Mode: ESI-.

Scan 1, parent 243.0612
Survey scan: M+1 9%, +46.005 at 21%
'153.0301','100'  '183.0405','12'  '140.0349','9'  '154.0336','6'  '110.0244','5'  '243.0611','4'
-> [M-H]- of Pseudouridine (C9H12N2O6); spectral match. O1C(CO)C(O)C(O)C1c1cnc(O)nc1O. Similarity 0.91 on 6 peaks. RT 1.0 min. Energy setting: 35.
Peak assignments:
- 110.0244 C5H4NO2-
- 140.0349 C6H6NO3-
- 153.0301 C6H5N2O3- (C3H6O3 lost)
- 183.0405 C7H7N2O4- (C2H4O2 lost)
- 243.0611 C9H11N2O6- precursor

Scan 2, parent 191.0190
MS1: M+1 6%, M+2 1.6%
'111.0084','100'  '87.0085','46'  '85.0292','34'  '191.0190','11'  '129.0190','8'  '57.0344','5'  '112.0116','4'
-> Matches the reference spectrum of Citric acid. Formula C6H8O7, ion [M-H]-, structure O=C(O)CC(O)(CC(=O)O)C(=O)O. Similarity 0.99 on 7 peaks. RT 1.1 min. Energy setting: 35.
Peak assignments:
- 57.0344 C3H5O-
- 85.0292 C4H5O2-
- 87.0085 C3H3O3-
- 111.0084 C5H3O3- (CH4O4 lost)
- 129.0190 C5H5O4- (CH2O3 lost)
- 191.0190 C6H7O7- precursor

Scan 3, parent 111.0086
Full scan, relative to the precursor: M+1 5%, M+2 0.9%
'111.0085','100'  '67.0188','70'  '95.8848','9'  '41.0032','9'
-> Likely formula C5H4O3 ([M-H]-, ion C5H3O3-). Confidence 0.95. RT 1.1 min. Energy setting: 35.
Possible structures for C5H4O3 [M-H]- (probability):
- 4-hydroxy-5-methylidenefuran-2-one, C=C1OC(=O)C=C1O, p=0.10
- 3-Furoic acid, O=C(O)c1ccoc1, p=0.08
- 2-Furoic acid, O=C(O)c1ccco1, p=0.07
- C=C1C=C(O)C(=O)O1 (in silico), p=0.05
- other, p=0.70
Peak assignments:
- 41.0032 C2HO- (C3H2O2 lost)
- 67.0188 C4H3O- (CO2 lost)
- 111.0085 C5H3O3- precursor

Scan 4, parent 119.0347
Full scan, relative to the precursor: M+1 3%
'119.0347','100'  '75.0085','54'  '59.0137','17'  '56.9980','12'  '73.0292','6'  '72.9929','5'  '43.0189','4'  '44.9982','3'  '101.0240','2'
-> The ion is C4H7O4-. Confidence 1.00. RT 1.1 min. Energy setting: 35.
Peak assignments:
- 43.0189 C2H3O- (C2H4O3 lost)
- 44.9982 CHO2- (C3H6O2 lost)
- 56.9980 C2HO2- (C2H6O2 lost)
- 59.0137 C2H3O2- (C2H4O2 lost)
- 72.9929 C2HO3- (C2H6O lost)
- 73.0292 C3H5O2- (CH2O2 lost)
- 75.0085 C2H3O3- (C2H4O lost)
- 101.0240 C4H5O3- (H2O lost)
- 119.0347 C4H7O4- precursor

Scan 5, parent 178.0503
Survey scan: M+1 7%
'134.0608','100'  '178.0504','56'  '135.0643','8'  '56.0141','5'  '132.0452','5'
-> The ion is C9H8NO3-. Confidence 1.00. RT 1.1 min. Energy setting: 35.
Peak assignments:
- 56.0141 C2H2NO-
- 132.0452 C8H6NO- (CH2O2 lost)
- 134.0608 C8H8NO- (CO2 lost)
- 178.0504 C9H8NO3- precursor

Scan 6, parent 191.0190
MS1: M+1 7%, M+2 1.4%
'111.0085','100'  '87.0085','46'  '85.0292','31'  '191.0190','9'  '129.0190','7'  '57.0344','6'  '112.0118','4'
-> [M-H]-, C6H8O7, O=C(O)CC(O)(CC(=O)O)C(=O)O, Citric acid [level 2]. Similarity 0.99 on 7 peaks. RT 1.1 min. Energy setting: 35.
Peak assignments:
- 57.0344 C3H5O-
- 85.0292 C4H5O2-
- 87.0085 C3H3O3-
- 111.0085 C5H3O3- (CH4O4 lost)
- 129.0190 C5H5O4- (CH2O3 lost)
- 191.0190 C6H7O7- precursor

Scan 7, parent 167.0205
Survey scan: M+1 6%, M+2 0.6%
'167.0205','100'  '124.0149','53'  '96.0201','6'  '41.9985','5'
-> [M-H]-, C5H4N4O3, Oc1nc(O)c2nc(O)[nH]c2n1, Uric acid [level 2]. RT 1.1 min. Energy setting: 35.
Peak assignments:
- 41.9985 CNO-
- 96.0201 C3H2N3O- (C2HNO2 lost)
- 124.0149 C4H2N3O2- (HNCO lost)
- 167.0205 C5H3N4O3- precursor

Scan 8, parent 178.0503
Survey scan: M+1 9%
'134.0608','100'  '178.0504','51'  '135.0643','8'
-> The ion is C9H8NO3-. Confidence 1.00. RT 1.1 min. Energy setting: 35.
Peak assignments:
- 134.0608 C8H8NO- (CO2 lost)
- 178.0504 C9H8NO3- precursor

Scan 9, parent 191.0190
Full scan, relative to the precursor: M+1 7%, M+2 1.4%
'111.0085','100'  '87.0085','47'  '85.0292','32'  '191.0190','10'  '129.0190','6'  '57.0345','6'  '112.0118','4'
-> Citric acid, C6H8O7, [M-H]-, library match (level 2). SMILES O=C(O)C(O)(CC(=O)O)CC(=O)O. RT 1.1 min. Energy setting: 35.
Peak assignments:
- 57.0345 C3H5O-
- 85.0292 C4H5O2-
- 87.0085 C3H3O3-
- 111.0085 C5H3O3- (CH4O4 lost)
- 129.0190 C5H5O4- (CH2O3 lost)
- 191.0190 C6H7O7- precursor

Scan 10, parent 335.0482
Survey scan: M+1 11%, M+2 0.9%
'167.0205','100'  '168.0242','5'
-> The ion is C10H7N8O6-. Confidence 0.97. RT 1.1 min. Energy setting: 35.
Peak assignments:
- 167.0205 C5H3N4O3-

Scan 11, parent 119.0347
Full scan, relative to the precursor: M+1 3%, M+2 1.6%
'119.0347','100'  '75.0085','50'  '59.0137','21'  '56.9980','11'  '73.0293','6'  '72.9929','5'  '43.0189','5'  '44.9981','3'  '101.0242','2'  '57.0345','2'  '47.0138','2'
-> The ion is C4H7O4-. Confidence 1.00. RT 1.1 min. Energy setting: 35.
Peak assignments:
- 43.0189 C2H3O- (C2H4O3 lost)
- 44.9981 CHO2- (C3H6O2 lost)
- 47.0138 CH3O2- (C3H4O2 lost)
- 56.9980 C2HO2- (C2H6O2 lost)
- 57.0345 C3H5O- (CH2O3 lost)
- 59.0137 C2H3O2- (C2H4O2 lost)
- 72.9929 C2HO3- (C2H6O lost)
- 73.0293 C3H5O2- (CH2O2 lost)
- 75.0085 C2H3O3- (C2H4O lost)
- 101.0242 C4H5O3- (H2O lost)
- 119.0347 C4H7O4- precursor

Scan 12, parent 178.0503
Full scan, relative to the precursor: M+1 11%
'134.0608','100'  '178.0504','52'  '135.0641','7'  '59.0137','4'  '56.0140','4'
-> The ion is C9H8NO3-. Confidence 1.00. RT 1.1 min. Energy setting: 35.
Peak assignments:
- 56.0140 C2H2NO-
- 59.0137 C2H3O2-
- 134.0608 C8H8NO- (CO2 lost)
- 178.0504 C9H8NO3- precursor

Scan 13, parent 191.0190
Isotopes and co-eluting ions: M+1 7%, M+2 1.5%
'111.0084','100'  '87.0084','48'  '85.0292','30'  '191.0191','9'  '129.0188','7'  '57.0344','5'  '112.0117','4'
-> Citric acid, C6H8O7, [M-H]-, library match (level 2). SMILES O=C(O)CC(O)(CC(=O)O)C(=O)O Stereochemistry is not determined. RT 1.1 min. Energy setting: 35.
Peak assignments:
- 57.0344 C3H5O-
- 85.0292 C4H5O2-
- 87.0084 C3H3O3-
- 111.0084 C5H3O3- (CH4O4 lost)
- 129.0188 C5H5O4- (CH2O3 lost)
- 191.0191 C6H7O7- precursor

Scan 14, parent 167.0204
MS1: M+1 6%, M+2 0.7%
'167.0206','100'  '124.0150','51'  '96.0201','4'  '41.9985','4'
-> The ion is C5H3N4O3-. Confidence 1.00. RT 1.1 min. Energy setting: 35.
Peak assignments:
- 41.9985 CNO-
- 96.0201 C3H2N3O- (C2HNO2 lost)
- 124.0150 C4H2N3O2- (HNCO lost)
- 167.0206 C5H3N4O3- precursor

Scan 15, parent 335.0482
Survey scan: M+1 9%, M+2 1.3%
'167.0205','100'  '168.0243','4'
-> The ion is C10H7N8O6-. Confidence 0.97. RT 1.1 min. Energy setting: 35.
Peak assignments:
- 167.0205 C5H3N4O3-

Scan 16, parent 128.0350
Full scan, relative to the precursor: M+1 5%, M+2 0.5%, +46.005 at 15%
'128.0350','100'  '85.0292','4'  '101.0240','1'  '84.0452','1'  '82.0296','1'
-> The ion is C5H6NO3-. Possibly formed in the source. Confidence 1.00. RT 1.1 min. Energy setting: 35.
Peak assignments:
- 82.0296 C4H4NO- (CH2O2 lost)
- 84.0452 C4H6NO- (CO2 lost)
- 85.0292 C4H5O2- (HNCO lost)
- 101.0240 C4H5O3- (HCN lost)
- 128.0350 C5H6NO3- precursor

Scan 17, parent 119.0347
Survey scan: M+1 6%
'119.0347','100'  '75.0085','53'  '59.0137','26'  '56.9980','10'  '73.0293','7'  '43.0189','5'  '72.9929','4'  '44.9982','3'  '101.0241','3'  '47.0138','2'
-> The ion is C4H7O4-. Confidence 1.00. RT 1.1 min. Energy setting: 35.
Peak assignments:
- 43.0189 C2H3O- (C2H4O3 lost)
- 44.9982 CHO2- (C3H6O2 lost)
- 47.0138 CH3O2- (C3H4O2 lost)
- 56.9980 C2HO2- (C2H6O2 lost)
- 59.0137 C2H3O2- (C2H4O2 lost)
- 72.9929 C2HO3- (C2H6O lost)
- 73.0293 C3H5O2- (CH2O2 lost)
- 75.0085 C2H3O3- (C2H4O lost)
- 101.0241 C4H5O3- (H2O lost)
- 119.0347 C4H7O4- precursor

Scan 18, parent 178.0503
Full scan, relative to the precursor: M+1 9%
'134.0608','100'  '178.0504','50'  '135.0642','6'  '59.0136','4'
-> The ion is C9H8NO3-. Confidence 1.00. RT 1.1 min. Energy setting: 35.
Peak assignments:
- 59.0136 C2H3O2-
- 134.0608 C8H8NO- (CO2 lost)
- 178.0504 C9H8NO3- precursor

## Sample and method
Instrument: Thermo Orbitrap Exploris 480
Run type: pooled QC
Sample metadata: chromatography: Reversed phase; ACQUITY UPLC HSS C18 (100 x 2.1mm,1.8um); sample source: Solvent Mixture
Project: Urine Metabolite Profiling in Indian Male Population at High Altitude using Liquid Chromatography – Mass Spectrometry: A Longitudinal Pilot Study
